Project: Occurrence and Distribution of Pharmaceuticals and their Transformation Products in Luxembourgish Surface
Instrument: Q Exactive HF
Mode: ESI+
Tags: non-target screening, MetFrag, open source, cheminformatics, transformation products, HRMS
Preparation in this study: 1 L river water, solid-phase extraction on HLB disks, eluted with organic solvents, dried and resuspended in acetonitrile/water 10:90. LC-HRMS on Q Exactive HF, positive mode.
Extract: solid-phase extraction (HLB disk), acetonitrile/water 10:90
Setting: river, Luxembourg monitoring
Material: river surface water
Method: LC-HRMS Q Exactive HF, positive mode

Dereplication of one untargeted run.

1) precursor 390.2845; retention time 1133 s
209.190: 7 "C14H25O+", 191.180: 25 "C14H23+", 165.076: 10 "C6H13O5+", 153.127: 14 "C10H17O+", 149.133: 14 "C11H17+", 147.065: 10 "C6H11O4+", 135.117: 100 "C10H15+", 121.101: 22 "C9H13+", 119.070: 10 "C5H11O3+", 109.101: 16 "C8H13+", 107.086: 20 "C8H11+", 103.039: 17 "C4H7O3+", 97.065: 5 "C6H9O+", 95.086: 24 "C7H11+", 93.070: 9 "C7H9+", 83.086: 19 "C6H11+", 69.070: 7 "C5H9+", 57.070: 9 "C4H9+"
Interpretation: C20H40NO6+; most likely C20H36O6 as [M+NH4]+. No structure assigned. (p = 0.98)

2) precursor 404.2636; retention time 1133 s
209.190: 16 "C14H25O+", 191.179: 22 "C14H23+", 153.128: 7 "C10H17O+", 149.133: 13 "C11H17+", 135.117: 100 "C10H15+", 125.096: 6 "C8H13O+", 123.117: 4 "C9H15+", 121.101: 25 "C9H13+", 121.049: 6 "C4H9O4+", 117.055: 4, 109.101: 7 "C8H13+", 107.086: 18 "C8H11+", 103.039: 5 "C4H7O3+", 95.086: 10 "C7H11+", 93.070: 6 "C7H9+", 83.086: 18 "C6H11+", 59.049: 5 "C3H7O+", 57.070: 5 "C4H9+"
Interpretation: C20H38NO7+; most likely C20H34O7 as [M+NH4]+. No structure assigned. (p = 0.96)

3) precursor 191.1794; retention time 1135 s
191.179: 64 "precursor", 149.133: 14 "C11H17+ (C3H6 lost)", 135.117: 100 "C10H15+ (C4H8 lost)", 121.101: 26 "C9H13+ (C5H10 lost)", 109.101: 5 "C8H13+ (C6H10 lost)", 107.086: 13 "C8H11+ (C6H12 lost)", 97.101: 2, 95.086: 4, 93.070: 4 "C7H9+ (C7H14 lost)", 83.086: 15 "C6H11+", 69.070: 6 "C5H9+", 57.070: 4, 55.054: 2
Interpretation: The ion is C14H23+. (p = 1.00)

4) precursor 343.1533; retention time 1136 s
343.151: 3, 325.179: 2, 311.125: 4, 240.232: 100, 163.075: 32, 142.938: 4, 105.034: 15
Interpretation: No confident match or formula.

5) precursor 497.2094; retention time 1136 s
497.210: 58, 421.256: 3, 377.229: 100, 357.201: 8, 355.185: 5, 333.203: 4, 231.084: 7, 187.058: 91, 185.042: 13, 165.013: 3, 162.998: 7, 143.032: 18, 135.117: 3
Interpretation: Unknown.

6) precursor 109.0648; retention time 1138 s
109.065: 100 "precursor", 107.085: 2, 107.049: 4, 105.045: 2, 95.049: 7 "C6H7O+ (CH2 lost)", 94.077: 2, 94.041: 21 "C6H6O+•", 91.054: 4 "C7H7+ (H2O lost)", 83.058: 2, 81.070: 26 "C6H9+ (CO lost)", 79.054: 7 "C6H7+ (CH2O lost)", 75.878: 2, 69.070: 2, 67.054: 50 "C5H7+ (C2H2O lost)", 65.039: 2, 60.933: 1, 55.054: 3 "C4H7+ (C3H2O lost)", 53.039: 2
Interpretation: C7H9O+; most likely C7H8O as [M+H]+. No structure assigned. (p = 0.99)

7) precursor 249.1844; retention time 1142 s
249.185: 13 "precursor", 176.120: 10, 161.096: 100 "C11H13O+ (C5H12O lost)", 150.068: 7, 118.078: 4
Interpretation: Tentative composition C16H25O2+. (p = 0.86)

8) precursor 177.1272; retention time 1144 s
177.128: 100 "precursor", 159.117: 10 "C12H15+ (H2O lost)", 159.081: 4, 149.096: 4 "C10H13O+ (C2H4 lost)", 149.024: 3, 135.117: 2 "C10H15+ (C2H2O lost)", 135.080: 2 "C9H11O+ (C3H6 lost)", 131.086: 4 "C10H11+ (C2H6O lost)", 121.101: 5 "C9H13+ (C3H4O lost)", 119.086: 2 "C9H11+ (C3H6O lost)", 117.070: 1 "C9H9+ (C3H8O lost)", 107.086: 3 "C8H11+ (C4H6O lost)", 102.948: 2, 95.086: 2 "C7H11+ (C5H6O lost)", 93.070: 1 "C7H9+ (C5H8O lost)", 91.054: 2 "C7H7+ (C5H10O lost)", 81.070: 1 "C6H9+ (C6H8O lost)", 59.049: 14 "C3H7O+"
Interpretation: The ion is C12H17O+. (p = 1.00)

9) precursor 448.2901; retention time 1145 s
312.129: 15, 240.028: 4, 209.190: 10 "C14H25O+", 191.180: 26 "C14H23+", 153.128: 8 "C10H17O+", 149.133: 11 "C11H17+", 135.117: 100 "C10H15+", 125.096: 5 "C8H13O+", 121.101: 21 "C9H13+", 121.050: 4 "C4H9O4+", 109.101: 8 "C8H13+", 107.086: 16 "C8H11+", 103.039: 10 "C4H7O3+", 95.086: 10 "C7H11+", 93.070: 6 "C7H9+", 83.086: 18 "C6H11+", 69.070: 5 "C5H9+", 57.070: 5 "C4H9+"
Interpretation: C22H42NO8+; most likely C22H38O8 as [M+NH4]+. No structure assigned. (p = 0.93)

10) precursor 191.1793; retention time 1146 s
191.180: 79 "precursor", 173.133: 4, 173.097: 4, 161.133: 15 "C12H17+ (C2H6 lost)", 159.117: 6, 149.133: 17 "C11H17+ (C3H6 lost)", 145.101: 5, 135.117: 100 "C10H15+ (C4H8 lost)", 133.101: 4, 131.086: 4, 121.101: 27 "C9H13+ (C5H10 lost)", 119.086: 3, 109.101: 7 "C8H13+ (C6H10 lost)", 107.086: 17 "C8H11+ (C6H12 lost)", 95.086: 9 "C7H11+ (C7H12 lost)", 93.070: 5 "C7H9+ (C7H14 lost)", 83.086: 18 "C6H11+", 69.070: 4 "C5H9+"
Interpretation: The ion is C14H23+. (p = 1.00)

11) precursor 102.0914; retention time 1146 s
102.091: 100 "precursor", 85.028: 2, 84.081: 1 "C5H10N+ (H2O lost)", 74.096: 23 "C4H12N+ (CO lost)", 74.060: 13 "C3H8NO+ (C2H4 lost)", 72.081: 4 "C4H10N+ (CH2O lost)", 60.081: 1 "C3H10N+ (C2H2O lost)", 58.065: 13 "C3H8N+ (C2H4O lost)", 57.070: 1 "C4H9+ (CH3NO lost)", 56.050: 4 "C3H6N+ (C2H6O lost)"
Interpretation: The ion is C5H12NO+. (p = 1.00)

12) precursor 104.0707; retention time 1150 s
104.071: 34 "precursor", 86.060: 16 "C4H8NO+ (H2O lost)", 83.868: 5, 74.060: 9 "C3H8NO+ (CH2O lost)", 72.045: 21 "C3H6NO+ (CH4O lost)", 60.081: 15 "C3H10N+ (CO2 lost)", 58.065: 36 "C3H8N+ (CH2O2 lost)", 57.004: 5, 56.050: 100 "C3H6N+ (CH4O2 lost)"
Interpretation: The ion is C4H10NO2+. (p = 1.00)

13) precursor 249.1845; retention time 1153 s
249.184: 59 "precursor", 231.174: 14 "C16H23O+ (H2O lost)", 203.180: 7 "C15H23+ (CH2O2 lost)", 193.122: 9 "C12H17O2+ (C4H8 lost)", 189.164: 12 "C14H21+ (C2H4O2 lost)", 176.120: 12 "C12H16O+•", 175.112: 4 "C12H15O+ (C4H10O lost)", 161.096: 100 "C11H13O+ (C5H12O lost)", 160.125: 15 "C12H16+•", 150.068: 30 "C9H10O2+•", 147.117: 6 "C11H15+", 135.117: 4 "C10H15+", 133.101: 11 "C10H13+", 119.085: 5 "C9H11+", 118.078: 15 "C9H10+•", 95.086: 6 "C7H11+", 81.070: 7 "C6H9+", 69.070: 5 "C5H9+"
Interpretation: Tentative composition C16H25O2+. (p = 0.86)

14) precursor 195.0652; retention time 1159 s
181.071: 5, 177.127: 2, 177.091: 4, 167.086: 3, 163.075: 7, 163.039: 100 "C9H7O3+ (CH4O lost)", 138.067: 2, 135.117: 3, 133.086: 5, 121.101: 2, 89.060: 18
Interpretation: C10H11O4+; most likely C10H10O4 as [M+H]+. No structure assigned. (p = 1.00).
Structure candidates for C10H10O4 [M+H]+, most likely first: Dimethyl phthalate, COC(=O)c1ccccc1C(=O)OC: 30%; other: 70%

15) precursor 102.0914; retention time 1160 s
102.091: 100 "precursor", 85.028: 4, 84.081: 1 "C5H10N+ (H2O lost)", 74.096: 17 "C4H12N+ (CO lost)", 74.060: 16 "C3H8NO+ (C2H4 lost)", 74.024: 1, 72.081: 3 "C4H10N+ (CH2O lost)", 65.947: 1, 60.081: 2 "C3H10N+ (C2H2O lost)", 58.065: 12 "C3H8N+ (C2H4O lost)", 57.070: 2 "C4H9+ (CH3NO lost)", 56.050: 2 "C3H6N+ (C2H6O lost)", 51.918: 1
Interpretation: The ion is C5H12NO+. (p = 1.00)

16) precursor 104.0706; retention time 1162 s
104.071: 29 "precursor", 86.060: 17 "C4H8NO+ (H2O lost)", 74.060: 12 "C3H8NO+ (CH2O lost)", 72.044: 9 "C3H6NO+ (CH4O lost)", 60.081: 15 "C3H10N+ (CO2 lost)", 58.065: 29 "C3H8N+ (CH2O2 lost)", 57.034: 7 "C3H5O+ (CH5NO lost)", 56.050: 100 "C3H6N+ (CH4O2 lost)"
Interpretation: The ion is C4H10NO2+. (p = 1.00)

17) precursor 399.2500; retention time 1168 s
399.250: 15 "precursor", 299.162: 8 "C12H28O6P+", 199.073: 85 "C6H16O5P+", 143.010: 30 "C2H8O5P+", 125.000: 7 "C2H6O4P+", 109.065: 2, 101.096: 89 "C6H13O+", 98.984: 16 "H4O4P+", 95.086: 2, 83.086: 49 "C6H11+", 59.049: 10 "C3H7O+", 57.070: 100 "C4H9+", 55.054: 38 "C4H7+"
Interpretation: [M+H]+ of Tri(butoxyethyl)phosphate (C18H39O7P); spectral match. CCCCOCCOP(=O)(OCCOCCCC)OCCOCCCC

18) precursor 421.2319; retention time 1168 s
421.232: 100 "precursor", 353.168: 2, 321.143: 69 "C12H27NaO6P+", 226.951: 1, 221.055: 22 "C6H15NaO5P+", 216.922: 4, 203.044: 14 "C6H13NaO4P+", 158.964: 4, 146.982: 65 "C2H5NaO4P+", 141.089: 2, 90.977: 7, 80.948: 6
Interpretation: C18H39NaO7P+; most likely C18H39O7P as [M+Na]+. No structure assigned. (p = 0.99).
Structure candidates for C18H39O7P [M+Na]+, most likely first: Tri(butoxyethyl)phosphate, CCCCOCCOP(=O)(OCCOCCCC)OCCOCCCC: 17%; other: 83%

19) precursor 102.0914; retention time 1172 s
102.091: 100 "precursor", 85.028: 3, 74.096: 29 "C4H12N+ (CO lost)", 74.060: 13 "C3H8NO+ (C2H4 lost)", 72.081: 3 "C4H10N+ (CH2O lost)", 60.045: 1 "C2H6NO+ (C3H6 lost)", 58.065: 14 "C3H8N+ (C2H4O lost)", 56.050: 2 "C3H6N+ (C2H6O lost)"
Interpretation: The ion is C5H12NO+. (p = 1.00)

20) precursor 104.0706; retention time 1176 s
104.071: 34 "precursor", 86.060: 14 "C4H8NO+ (H2O lost)", 85.952: 6, 80.874: 6, 74.060: 11 "C3H8NO+ (CH2O lost)", 72.044: 23 "C3H6NO+ (CH4O lost)", 60.081: 22 "C3H10N+ (CO2 lost)", 58.065: 26 "C3H8N+ (CH2O2 lost)", 58.009: 6, 56.902: 6, 56.050: 100 "C3H6N+ (CH4O2 lost)"
Interpretation: The ion is C4H10NO2+. (p = 1.00)

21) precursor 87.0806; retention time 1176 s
87.081: 73 "precursor", 83.981: 4, 75.049: 4, 70.065: 4, 69.070: 23 "C5H9+ (H2O lost)", 55.054: 100 "C4H7+ (CH4O lost)"
Interpretation: C5H11O+; most likely C5H10O as [M+H]+. No structure assigned. Class: Organooxygen compounds. (p = 0.99).
Structure candidates for C5H10O [M+H]+, most likely first: Pentanal, CCCCC=O: 6%; 2-Pentanone, CCCC(C)=O: 5%; Isovaleraldehyde, CC(C)CC=O: 5%; other: 84%

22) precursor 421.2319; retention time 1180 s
421.232: 100 "precursor", 341.264: 2, 321.143: 72 "C12H27NaO6P+", 226.951: 5, 221.055: 24 "C6H15NaO5P+", 216.923: 7, 203.044: 17 "C6H13NaO4P+", 158.964: 15, 146.982: 62 "C2H5NaO4P+", 141.088: 4 "C6H14NaO2+", 123.117: 2, 95.086: 3, 90.977: 27, 80.948: 24
Interpretation: C18H39NaO7P+; most likely C18H39O7P as [M+Na]+. No structure assigned. (p = 0.96).
Structure candidates for C18H39O7P [M+Na]+, most likely first: Tri(butoxyethyl)phosphate, CCCCOCCOP(=O)(OCCOCCCC)OCCOCCCC: 17%; other: 83%

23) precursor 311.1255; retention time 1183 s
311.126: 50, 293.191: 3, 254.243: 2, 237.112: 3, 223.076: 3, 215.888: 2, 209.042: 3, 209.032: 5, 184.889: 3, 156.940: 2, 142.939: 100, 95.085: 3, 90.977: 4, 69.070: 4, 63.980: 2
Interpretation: Not annotated.

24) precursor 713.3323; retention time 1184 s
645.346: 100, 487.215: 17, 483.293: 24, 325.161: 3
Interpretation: Unassigned.

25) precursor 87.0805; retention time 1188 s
87.081: 60 "precursor", 70.065: 3, 69.070: 21 "C5H9+ (H2O lost)", 60.035: 3, 55.054: 100 "C4H7+ (CH4O lost)", 53.039: 3
Interpretation: C5H11O+; most likely C5H10O as [M+H]+. No structure assigned. (p = 1.00).
Structure candidates for C5H10O [M+H]+, most likely first: Pentanal, CCCCC=O: 6%; 2-Pentanone, CCCC(C)=O: 5%; Isovaleraldehyde, CC(C)CC=O: 5%; other: 84%

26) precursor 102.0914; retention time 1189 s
102.091: 100 "precursor", 85.028: 3, 74.096: 26 "C4H12N+ (CO lost)", 74.060: 14 "C3H8NO+ (C2H4 lost)", 72.081: 5 "C4H10N+ (CH2O lost)", 58.065: 15 "C3H8N+ (C2H4O lost)", 57.070: 2 "C4H9+ (CH3NO lost)", 56.050: 3 "C3H6N+ (C2H6O lost)"
Interpretation: The ion is C5H12NO+. (p = 1.00)

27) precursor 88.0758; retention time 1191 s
88.076: 100 "precursor", 71.060: 1, 70.065: 23 "C4H8N+ (H2O lost)", 60.081: 1 "C3H10N+ (CO lost)"
Interpretation: C4H10NO+; most likely C4H9NO as [M+H]+. No structure assigned. (p = 0.98).
Structure candidates for C4H9NO [M+H]+, most likely first: Morpholine, C1COCCN1: 32%; 2-(1-Aziridinyl)ethanol, OCCN1CC1: 9%; Dimethylacetamide, CC(=O)N(C)C: 4%; other: 55%

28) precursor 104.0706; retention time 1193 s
104.071: 45 "precursor", 93.099: 7, 86.060: 23 "C4H8NO+ (H2O lost)", 76.076: 7 "C3H10NO+ (CO lost)", 74.060: 12 "C3H8NO+ (CH2O lost)", 72.044: 21 "C3H6NO+ (CH4O lost)", 60.081: 26 "C3H10N+ (CO2 lost)", 58.065: 37 "C3H8N+ (CH2O2 lost)", 56.050: 100 "C3H6N+ (CH4O2 lost)"
Interpretation: The ion is C4H10NO2+. (p = 1.00)

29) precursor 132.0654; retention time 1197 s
132.066: 100 "precursor", 119.975: 6, 118.968: 4, 114.109: 3, 114.055: 6 "C5H8NO2+ (H2O lost)", 86.060: 6 "C4H8NO+ (CH2O2 lost)", 84.044: 9 "C4H6NO+ (CH4O2 lost)", 68.050: 4 "C4H6N+ (CH2O2 + H2O lost)", 58.065: 3 "C3H8N+ (C2H2O3 lost)", 58.029: 7 "C2H4NO+ (C3H6O2 lost)", 57.034: 27 "C3H5O+ (C2H5NO2 lost)", 56.050: 4 "C3H6N+ (C2H4O3 lost)"
Interpretation: The ion is C5H10NO3+. (p = 0.99).
Structure candidates for C5H9NO3 [M+H]+, most likely first: [2-(hydroxymethyl)-4,5-dihydro-1,3-oxazol-4-yl]methanol, OCC1=NC(CO)CO1: 12%; 2-(hydroxymethyl)-3,4-dihydro-2H-pyrrole-3,4-diol, OCC1N=CC(O)C1O: 10%; [4-(hydroxymethyl)-5H-1,3-oxazol-4-yl]methanol, OCC1(CO)COC=N1: 5%; other: 73%
